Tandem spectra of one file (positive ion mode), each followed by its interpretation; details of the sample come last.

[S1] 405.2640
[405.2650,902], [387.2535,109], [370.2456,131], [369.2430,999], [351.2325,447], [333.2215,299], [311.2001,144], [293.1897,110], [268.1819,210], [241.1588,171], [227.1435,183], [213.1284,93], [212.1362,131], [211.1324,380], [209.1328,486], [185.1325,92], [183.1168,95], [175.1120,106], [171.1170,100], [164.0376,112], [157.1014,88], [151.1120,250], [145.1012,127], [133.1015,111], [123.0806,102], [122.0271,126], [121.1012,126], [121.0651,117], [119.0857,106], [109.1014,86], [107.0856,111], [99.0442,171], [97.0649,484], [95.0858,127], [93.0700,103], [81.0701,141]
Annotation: Ion formula C24H37O5+; adduct and structure open. Confidence 1.00. Elutes at 3.8 min.
Annotated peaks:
  81.0701 = C6H9+
  93.0700 = C7H9+
  95.0858 = C7H11+
  97.0649 = C6H9O+
  99.0442 = C5H7O2+
  107.0856 = C8H11+
  109.1014 = C8H13+
  119.0857 = C9H11+
  121.0651 = C8H9O+
  121.1012 = C9H13+
  123.0806 = C8H11O+
  133.1015 = C10H13+
  145.1012 = C11H13+
  151.1120 = C10H15O+
  157.1014 = C12H13+
  171.1170 = C13H15+
  175.1120 = C12H15O+
  183.1168 = C14H15+
  185.1325 = C14H17+
  209.1328 = C16H17+ (loss of C8H20O5)
  211.1324 = C12H19O3+ (loss of C12H18O2)
  213.1284 = C15H17O+ (loss of C9H20O4)
  227.1435 = C16H19O+ (loss of C8H18O4)
  241.1588 = C17H21O+ (loss of C7H16O4)
  268.1819 = C19H24O+•
  293.1897 = C21H25O+ (loss of C3H12O4)
  311.2001 = C21H27O2+ (loss of C3H10O3)
  333.2215 = C24H29O+ (loss of H8O4)
  351.2325 = C24H31O2+ (loss of 3 H2O)
  369.2430 = C24H33O3+ (loss of 2 H2O)
  387.2535 = C24H35O4+ (loss of H2O)
  405.2650 = C24H37O5+ precursor

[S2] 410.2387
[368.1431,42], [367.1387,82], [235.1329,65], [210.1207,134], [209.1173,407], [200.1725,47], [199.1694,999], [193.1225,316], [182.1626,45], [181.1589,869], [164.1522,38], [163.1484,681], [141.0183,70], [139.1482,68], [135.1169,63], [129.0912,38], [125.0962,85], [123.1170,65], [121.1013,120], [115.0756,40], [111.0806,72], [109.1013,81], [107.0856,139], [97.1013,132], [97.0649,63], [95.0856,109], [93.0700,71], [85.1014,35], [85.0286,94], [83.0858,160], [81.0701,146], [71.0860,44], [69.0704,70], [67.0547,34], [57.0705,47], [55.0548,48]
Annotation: C18H36NO9+; most likely C18H32O9 as [M+NH4]+. No structure assigned. Confidence 0.99. Elutes at 4.0 min.
Annotated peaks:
  55.0548 = C4H7+
  57.0705 = C4H9+
  69.0704 = C5H9+
  71.0860 = C5H11+
  81.0701 = C6H9+
  83.0858 = C6H11+
  85.0286 = C4H5O2+
  93.0700 = C7H9+
  95.0856 = C7H11+
  97.0649 = C6H9O+
  97.1013 = C7H13+
  107.0856 = C8H11+
  109.1013 = C8H13+
  111.0806 = C7H11O+
  121.1013 = C9H13+
  123.1170 = C9H15+
  125.0962 = C8H13O+
  135.1169 = C10H15+
  139.1482 = C10H19+
  141.0183 = C6H5O4+
  163.1484 = C12H19+
  181.1589 = C12H21O+
  193.1225 = C12H17O2+
  199.1694 = C12H23O2+
  209.1173 = C12H17O3+

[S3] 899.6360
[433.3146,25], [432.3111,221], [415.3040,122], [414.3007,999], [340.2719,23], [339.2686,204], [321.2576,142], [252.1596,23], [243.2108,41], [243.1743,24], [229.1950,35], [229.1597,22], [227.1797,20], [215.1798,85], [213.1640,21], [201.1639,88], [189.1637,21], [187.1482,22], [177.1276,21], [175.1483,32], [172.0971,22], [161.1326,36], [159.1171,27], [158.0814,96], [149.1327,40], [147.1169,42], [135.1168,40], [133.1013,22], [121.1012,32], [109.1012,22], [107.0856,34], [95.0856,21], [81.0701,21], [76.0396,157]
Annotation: Ion formula C52H87N2O10+; adduct and structure open. Likely class: Steroids and steroid derivatives. Confidence 1.00. Elutes at 4.1 min.
Annotated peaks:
  76.0396 = C2H6NO2+
  147.1169 = C11H15+
  149.1327 = C11H17+
  158.0814 = C7H12NO3+
  201.1639 = C15H21+
  215.1798 = C16H23+
  243.2108 = C18H27+
  321.2576 = C24H33+
  339.2686 = C24H35O+
  414.3007 = C26H40NO3+
  432.3111 = C26H42NO4+
Possible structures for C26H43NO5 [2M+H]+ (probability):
  glycodeoxycholic acid, CC(CCC(=O)NCC(=O)O)C1CCC2C3CCC4CC(O)CCC4(C)C3CC(O)C12C (0.30)
  Glycoursodeoxycholic acid, CC(CCC(=O)NCC(=O)O)C1CCC2C3C(O)CC4CC(O)CCC4(C)C3CCC12C (0.29)
  Glycohyodeoxycholic acid, CC(CCC(=O)NCC(=O)O)C1CCC2C3CC(O)C4CC(O)CCC4(C)C3CCC12C (0.04)
  something else (0.37)

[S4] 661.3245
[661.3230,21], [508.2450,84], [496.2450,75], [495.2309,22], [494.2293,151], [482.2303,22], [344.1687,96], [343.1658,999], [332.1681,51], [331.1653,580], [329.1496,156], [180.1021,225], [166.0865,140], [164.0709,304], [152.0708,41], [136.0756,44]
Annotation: Ion formula C36H45N4O8+; adduct and structure open. Confidence 0.99. Elutes at 4.1 min.
Annotated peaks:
  136.0756 = C8H10NO+
  152.0708 = C8H10NO2+
  164.0709 = C9H10NO2+
  166.0865 = C9H12NO2+
  180.1021 = C10H14NO2+
  329.1496 = C18H21N2O4+
  331.1653 = C18H23N2O4+
  343.1658 = C19H23N2O4+
  494.2293 = C27H32N3O6+ (loss of C9H13NO2)
  496.2450 = C27H34N3O6+ (loss of C9H11NO2)
  508.2450 = C28H34N3O6+ (loss of C8H11NO2)
  661.3230 = C36H45N4O8+ precursor

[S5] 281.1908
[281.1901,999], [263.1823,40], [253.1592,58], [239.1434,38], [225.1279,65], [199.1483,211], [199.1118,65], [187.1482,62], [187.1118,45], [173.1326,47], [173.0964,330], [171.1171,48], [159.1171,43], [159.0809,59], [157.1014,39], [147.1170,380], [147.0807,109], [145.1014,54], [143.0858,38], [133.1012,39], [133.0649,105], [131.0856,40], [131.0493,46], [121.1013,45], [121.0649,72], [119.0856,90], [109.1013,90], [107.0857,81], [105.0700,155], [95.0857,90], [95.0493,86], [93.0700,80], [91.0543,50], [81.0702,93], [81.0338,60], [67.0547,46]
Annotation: Ion formula C20H25O+; adduct and structure open. Confidence 1.00. Elutes at 4.0 min.
Annotated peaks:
  67.0547 = C5H7+
  81.0338 = C5H5O+
  81.0702 = C6H9+
  91.0543 = C7H7+ (loss of C13H18O)
  93.0700 = C7H9+ (loss of C13H16O)
  95.0493 = C6H7O+ (loss of C14H18)
  95.0857 = C7H11+ (loss of C13H14O)
  105.0700 = C8H9+ (loss of C12H16O)
  107.0857 = C8H11+ (loss of C12H14O)
  109.1013 = C8H13+ (loss of C12H12O)
  119.0856 = C9H11+ (loss of C11H14O)
  121.0649 = C8H9O+ (loss of C12H16)
  121.1013 = C9H13+ (loss of C11H12O)
  131.0493 = C9H7O+ (loss of C11H18)
  131.0856 = C10H11+ (loss of C10H14O)
  133.0649 = C9H9O+ (loss of C11H16)
  133.1012 = C10H13+ (loss of C10H12O)
  143.0858 = C11H11+ (loss of C9H14O)
  145.1014 = C11H13+ (loss of C9H12O)
  147.0807 = C10H11O+ (loss of C10H14)
  147.1170 = C11H15+ (loss of C9H10O)
  157.1014 = C12H13+ (loss of C8H12O)
  159.0809 = C11H11O+ (loss of C9H14)
  159.1171 = C12H15+ (loss of C8H10O)
  171.1171 = C13H15+ (loss of C7H10O)
  173.0964 = C12H13O+ (loss of C8H12)
  173.1326 = C13H17+ (loss of C7H8O)
  187.1118 = C13H15O+ (loss of C7H10)
  187.1482 = C14H19+ (loss of C6H6O)
  199.1118 = C14H15O+ (loss of C6H10)
  199.1483 = C15H19+ (loss of C5H6O)
  225.1279 = C16H17O+ (loss of C4H8)
  239.1434 = C17H19O+ (loss of C3H6)
  253.1592 = C18H21O+ (loss of C2H4)
  281.1901 = C20H25O+ precursor

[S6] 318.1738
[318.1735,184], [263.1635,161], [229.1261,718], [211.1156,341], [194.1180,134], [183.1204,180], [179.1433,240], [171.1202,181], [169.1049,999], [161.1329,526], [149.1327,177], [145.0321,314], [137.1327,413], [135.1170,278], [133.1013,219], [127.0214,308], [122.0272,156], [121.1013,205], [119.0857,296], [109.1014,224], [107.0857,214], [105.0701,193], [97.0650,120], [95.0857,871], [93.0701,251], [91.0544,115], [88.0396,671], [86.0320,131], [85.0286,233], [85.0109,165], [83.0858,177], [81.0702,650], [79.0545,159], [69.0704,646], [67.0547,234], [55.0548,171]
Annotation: Ion formula C15H28NO4S+; adduct and structure open. Likely class: Carboxylic acids and derivatives. Confidence 0.98. Elutes at 3.7 min.
Annotated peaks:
  55.0548 = C4H7+
  67.0547 = C5H7+
  69.0704 = C5H9+
  79.0545 = C6H7+
  81.0702 = C6H9+
  83.0858 = C6H11+
  85.0109 = C4H5S+
  85.0286 = C4H5O2+
  88.0396 = C3H6NO2+
  91.0544 = C7H7+
  93.0701 = C7H9+
  95.0857 = C7H11+
  97.0650 = C6H9O+
  105.0701 = C8H9+
  107.0857 = C8H11+
  109.1014 = C8H13+
  119.0857 = C9H11+ (loss of C6H17NO4S)
  121.1013 = C9H13+ (loss of C6H15NO4S)
  122.0272 = C3H8NO2S+ (loss of C12H20O2)
  127.0214 = C6H7OS+ (loss of C9H21NO3)
  133.1013 = C10H13+ (loss of C5H15NO4S)
  135.1170 = C10H15+ (loss of C5H13NO4S)
  137.1327 = C10H17+ (loss of C5H11NO4S)
  145.0321 = C6H9O2S+ (loss of C9H19NO2)
  149.1327 = C11H17+ (loss of C4H11NO4S)
  161.1329 = C12H17+ (loss of C3H11NO4S)
  169.1049 = C10H17S+ (loss of C5H11NO4)
  171.1202 = C10H19S+ (loss of C5H9NO4)
  179.1433 = C12H19O+ (loss of C3H9NO3S)
  183.1204 = C11H19S+ (loss of C4H9NO4)
  194.1180 = C11H16NO2+ (loss of C4H12O2S)
  211.1156 = C12H19OS+ (loss of C3H9NO3)
  229.1261 = C12H21O2S+ (loss of C3H7NO2)
  318.1735 = C15H28NO4S+ precursor

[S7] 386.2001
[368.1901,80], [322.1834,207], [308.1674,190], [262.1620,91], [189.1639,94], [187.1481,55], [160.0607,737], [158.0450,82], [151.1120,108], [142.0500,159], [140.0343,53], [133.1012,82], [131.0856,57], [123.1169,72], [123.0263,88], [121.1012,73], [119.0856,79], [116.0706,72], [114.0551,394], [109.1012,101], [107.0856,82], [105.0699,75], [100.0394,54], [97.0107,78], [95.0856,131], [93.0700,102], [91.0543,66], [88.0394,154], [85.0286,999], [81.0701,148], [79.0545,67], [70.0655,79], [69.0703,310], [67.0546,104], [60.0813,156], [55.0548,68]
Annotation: Ion formula probably C19H32NO5S+. Confidence 0.81. Elutes at 3.8 min.
Annotated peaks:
  55.0548 = C4H7+
  60.0813 = C3H10N+
  67.0546 = C5H7+
  69.0703 = C5H9+
  70.0655 = C4H8N+
  79.0545 = C6H7+
  81.0701 = C6H9+
  85.0286 = C4H5O2+
  88.0394 = C3H6NO2+
  91.0543 = C7H7+
  93.0700 = C7H9+
  95.0856 = C7H11+
  97.0107 = C5H5S+
  100.0394 = C4H6NO2+
  105.0699 = C8H9+
  107.0856 = C8H11+
  109.1012 = C8H13+
  114.0551 = C5H8NO2+
  116.0706 = C5H10NO2+
  119.0856 = C9H11+
  121.1012 = C9H13+
  123.0263 = C7H7S+
  123.1169 = C9H15+
  131.0856 = C10H11+
  133.1012 = C10H13+
  140.0343 = C6H6NO3+
  142.0500 = C6H8NO3+
  151.1120 = C10H15O+
  158.0450 = C6H8NO4+
  160.0607 = C6H10NO4+
  187.1481 = C14H19+ (loss of C5H13NO5S)
  189.1639 = C14H21+ (loss of C5H11NO5S)
  262.1620 = C16H24NS+ (loss of C3H8O5)
  308.1674 = C17H26NO2S+ (loss of C2H6O3)
  322.1834 = C18H28NO2S+ (loss of CH2O2 + H2O)
  368.1901 = C19H30NO4S+ (loss of H2O)

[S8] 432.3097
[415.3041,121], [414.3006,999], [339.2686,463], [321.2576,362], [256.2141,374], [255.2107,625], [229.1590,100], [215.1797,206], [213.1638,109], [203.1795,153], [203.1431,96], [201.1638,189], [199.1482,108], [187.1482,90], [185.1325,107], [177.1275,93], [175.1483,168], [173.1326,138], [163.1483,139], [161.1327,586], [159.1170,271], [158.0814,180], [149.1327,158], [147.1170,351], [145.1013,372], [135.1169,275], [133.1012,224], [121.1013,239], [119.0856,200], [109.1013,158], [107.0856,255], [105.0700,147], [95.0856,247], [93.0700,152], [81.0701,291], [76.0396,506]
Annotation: Ion formula C26H42NO4+; adduct and structure open. Confidence 1.00. Elutes at 3.9 min.
Annotated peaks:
  76.0396 = C2H6NO2+
  81.0701 = C6H9+
  93.0700 = C7H9+
  95.0856 = C7H11+
  105.0700 = C8H9+
  107.0856 = C8H11+
  109.1013 = C8H13+
  119.0856 = C9H11+
  121.1013 = C9H13+
  133.1012 = C10H13+
  135.1169 = C10H15+
  145.1013 = C11H13+
  147.1170 = C11H15+
  149.1327 = C11H17+
  158.0814 = C7H12NO3+
  159.1170 = C12H15+
  161.1327 = C12H17+
  163.1483 = C12H19+
  173.1326 = C13H17+
  175.1483 = C13H19+
  177.1275 = C12H17O+
  185.1325 = C14H17+
  187.1482 = C14H19+
  199.1482 = C15H19+
  201.1638 = C15H21+
  203.1431 = C14H19O+
  203.1795 = C15H23+
  213.1638 = C16H21+
  215.1797 = C16H23+
  229.1590 = C16H21O+
  255.2107 = C19H27+ (loss of C7H15NO4)
  321.2576 = C24H33+ (loss of C2H9NO4)
  339.2686 = C24H35O+ (loss of C2H7NO3)
  414.3006 = C26H40NO3+ (loss of H2O)

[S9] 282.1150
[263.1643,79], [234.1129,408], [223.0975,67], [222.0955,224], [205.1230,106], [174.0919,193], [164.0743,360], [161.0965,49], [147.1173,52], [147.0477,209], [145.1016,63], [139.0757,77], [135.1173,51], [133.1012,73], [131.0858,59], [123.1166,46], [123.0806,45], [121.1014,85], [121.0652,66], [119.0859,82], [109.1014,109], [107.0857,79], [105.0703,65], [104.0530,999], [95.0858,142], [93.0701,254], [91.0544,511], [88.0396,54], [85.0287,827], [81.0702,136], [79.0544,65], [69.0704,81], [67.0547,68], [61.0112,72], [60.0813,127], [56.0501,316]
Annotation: C14H20NO3S+; most likely C14H19NO3S as [M+H]+. No structure assigned. Confidence 0.98. Elutes at 3.7 min.
Annotated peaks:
  56.0501 = C3H6N+
  60.0813 = C3H10N+
  61.0112 = C2H5S+
  67.0547 = C5H7+
  69.0704 = C5H9+
  79.0544 = C6H7+
  81.0702 = C6H9+
  85.0287 = C4H5O2+ (loss of C10H15NOS)
  88.0396 = C3H6NO2+ (loss of C11H14OS)
  91.0544 = C7H7+ (loss of C7H13NO3S)
  93.0701 = C7H9+ (loss of C7H11NO3S)
  95.0858 = C7H11+ (loss of C7H9NO3S)
  104.0530 = C4H10NS+ (loss of C10H10O3)
  105.0703 = C8H9+ (loss of C6H11NO3S)
  107.0857 = C8H11+ (loss of C6H9NO3S)
  109.1014 = C8H13+ (loss of C6H7NO3S)
  119.0859 = C9H11+ (loss of C5H9NO3S)
  121.0652 = C8H9O+ (loss of C6H11NO2S)
  121.1014 = C9H13+ (loss of C5H7NO3S)
  123.0806 = C8H11O+ (loss of C6H9NO2S)
  123.1166 = C9H15+ (loss of C5H5NO3S)
  131.0858 = C10H11+ (loss of C4H9NO3S)
  133.1012 = C10H13+ (loss of C4H7NO3S)
  135.1173 = C10H15+ (loss of C4H5NO3S)
  139.0757 = C8H11O2+ (loss of C6H9NOS)
  145.1016 = C11H13+ (loss of C3H7NO3S)
  147.0477 = C6H11O2S+ (loss of C8H9NO)
  147.1173 = C11H15+ (loss of C3H5NO3S)
  161.0965 = C11H13O+ (loss of C3H7NO2S)
  164.0743 = C6H14NO2S+ (loss of C8H6O)
  174.0919 = C11H12NO+ (loss of C3H8O2S)
  205.1230 = C13H17O2+ (loss of CH3NOS)
  222.0955 = C12H16NOS+ (loss of C2H4O2)
  234.1129 = C13H16NO3+ (loss of CH4S)
Possible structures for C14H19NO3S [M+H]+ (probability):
  COC(=O)C(CCSC)NC(=O)Cc1ccccc1 (in silico) (0.21)
  something else (0.79)

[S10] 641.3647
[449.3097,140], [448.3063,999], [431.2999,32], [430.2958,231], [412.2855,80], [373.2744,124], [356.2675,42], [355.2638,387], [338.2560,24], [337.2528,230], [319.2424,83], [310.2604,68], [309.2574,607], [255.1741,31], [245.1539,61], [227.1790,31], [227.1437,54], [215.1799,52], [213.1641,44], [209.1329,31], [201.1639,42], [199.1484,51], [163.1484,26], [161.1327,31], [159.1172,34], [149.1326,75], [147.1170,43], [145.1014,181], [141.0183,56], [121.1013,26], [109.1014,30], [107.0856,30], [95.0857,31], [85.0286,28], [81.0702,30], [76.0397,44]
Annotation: C32H53N2O11+; most likely C32H49NO11 as [M+NH4]+. No structure assigned. Likely class: Steroids and steroid derivatives. Confidence 0.98. Elutes at 3.6 min.
Annotated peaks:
  76.0397 = C2H6NO2+
  141.0183 = C6H5O4+
  145.1014 = C11H13+
  147.1170 = C11H15+
  149.1326 = C11H17+
  199.1484 = C15H19+
  201.1639 = C15H21+
  213.1641 = C16H21+
  215.1799 = C16H23+
  227.1437 = C16H19O+
  245.1539 = C16H21O2+
  309.2574 = C23H33+
  319.2424 = C24H31+
  337.2528 = C24H33O+
  355.2638 = C24H35O2+
  373.2744 = C24H37O3+
  412.2855 = C26H38NO3+
  430.2958 = C26H40NO4+
  448.3063 = C26H42NO5+ (loss of C6H11NO6)
Possible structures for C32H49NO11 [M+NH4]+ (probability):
  CC(CCC(=O)NCC(=O)O)C1CCC2C3CCC4CC(OC(=O)C(O)C(O)C(O)C(O)C=O)CCC4(C)C3CC(=O)C12C (in silico) (0.08)
  CC(CCC(=O)NCC(=O)O)C1CCC2C3CCC4CC(OC5OC(C(=O)O)C(O)C(O)C5O)CCC4(C)C3CC(=O)C12C (in silico) (0.06)
  something else (0.86)

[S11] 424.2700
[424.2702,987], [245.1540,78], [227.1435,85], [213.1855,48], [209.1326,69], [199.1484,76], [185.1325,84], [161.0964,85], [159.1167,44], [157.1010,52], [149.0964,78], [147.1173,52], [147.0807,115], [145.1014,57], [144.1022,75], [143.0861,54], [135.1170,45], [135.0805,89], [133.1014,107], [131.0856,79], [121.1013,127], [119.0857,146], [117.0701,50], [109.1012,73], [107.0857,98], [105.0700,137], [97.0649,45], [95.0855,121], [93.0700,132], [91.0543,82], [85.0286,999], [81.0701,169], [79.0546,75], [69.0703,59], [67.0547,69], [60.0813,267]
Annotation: Lipid: CAR 16:4;O2 (C23H37NO6, [M+H]+). The places of the oxygens and of any double bond are not determined. Elutes at 3.8 min.
Annotated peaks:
  60.0813 = C3H10N+
  67.0547 = C5H7+
  69.0703 = C5H9+
  79.0546 = C6H7+
  81.0701 = C6H9+
  85.0286 = C4H5O2+
  91.0543 = C7H7+
  93.0700 = C7H9+
  95.0855 = C7H11+
  97.0649 = C6H9O+
  105.0700 = C8H9+
  107.0857 = C8H11+
  109.1012 = C8H13+
  117.0701 = C9H9+
  119.0857 = C9H11+
  121.1013 = C9H13+
  131.0856 = C10H11+
  133.1014 = C10H13+
  135.0805 = C9H11O+
  135.1170 = C10H15+
  143.0861 = C11H11+
  144.1022 = C7H14NO2+
  145.1014 = C11H13+
  147.0807 = C10H11O+
  147.1173 = C11H15+
  149.0964 = C10H13O+
  157.1010 = C12H13+
  159.1167 = C12H15+
  161.0964 = C11H13O+
  185.1325 = C14H17+
  199.1484 = C15H19+
  209.1326 = C16H17+
  213.1855 = C13H25O2+
  227.1435 = C16H19O+ (loss of C7H19NO5)
  245.1540 = C16H21O2+ (loss of C7H17NO4)
  424.2702 = C23H38NO6+ precursor

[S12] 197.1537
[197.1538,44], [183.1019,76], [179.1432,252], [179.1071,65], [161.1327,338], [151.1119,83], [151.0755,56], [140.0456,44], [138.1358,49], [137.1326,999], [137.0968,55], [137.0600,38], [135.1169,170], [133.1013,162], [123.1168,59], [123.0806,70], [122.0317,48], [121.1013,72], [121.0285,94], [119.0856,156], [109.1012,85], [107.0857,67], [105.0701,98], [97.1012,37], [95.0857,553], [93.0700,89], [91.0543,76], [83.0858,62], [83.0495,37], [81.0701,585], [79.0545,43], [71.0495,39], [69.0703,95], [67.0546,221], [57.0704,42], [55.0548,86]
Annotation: Ion formula C12H21O2+; adduct and structure open. Confidence 1.00. Elutes at 3.9 min.
Annotated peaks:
  55.0548 = C4H7+ (loss of C8H14O2)
  57.0704 = C4H9+ (loss of C8H12O2)
  67.0546 = C5H7+ (loss of C7H14O2)
  69.0703 = C5H9+ (loss of C7H12O2)
  79.0545 = C6H7+ (loss of C6H14O2)
  81.0701 = C6H9+ (loss of C6H12O2)
  83.0858 = C6H11+ (loss of C6H10O2)
  91.0543 = C7H7+ (loss of C5H14O2)
  93.0700 = C7H9+ (loss of C5H12O2)
  95.0857 = C7H11+ (loss of C5H10O2)
  105.0701 = C8H9+ (loss of C4H12O2)
  107.0857 = C8H11+ (loss of C4H10O2)
  109.1012 = C8H13+ (loss of C4H8O2)
  119.0856 = C9H11+ (loss of C3H10O2)
  121.1013 = C9H13+ (loss of C3H8O2)
  123.0806 = C8H11O+ (loss of C4H10O)
  123.1168 = C9H15+ (loss of C3H6O2)
  133.1013 = C10H13+ (loss of C2H8O2)
  135.1169 = C10H15+ (loss of C2H6O2)
  137.0968 = C9H13O+ (loss of C3H8O)
  137.1326 = C10H17+ (loss of C2H4O2)
  151.1119 = C10H15O+ (loss of C2H6O)
  161.1327 = C12H17+ (loss of 2 H2O)
  179.1432 = C12H19O+ (loss of H2O)
  197.1538 = C12H21O2+ precursor

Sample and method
Organism or sample type: Homo sapiens
Acquired on: Q Exactive
Run details: method: C18 positive ESI, Q Exactive; extract: methanol; clinical group: healthy; material: urine
Study: Amerindians UrbanizationGradient
Keywords: feces, urine, skin, urban
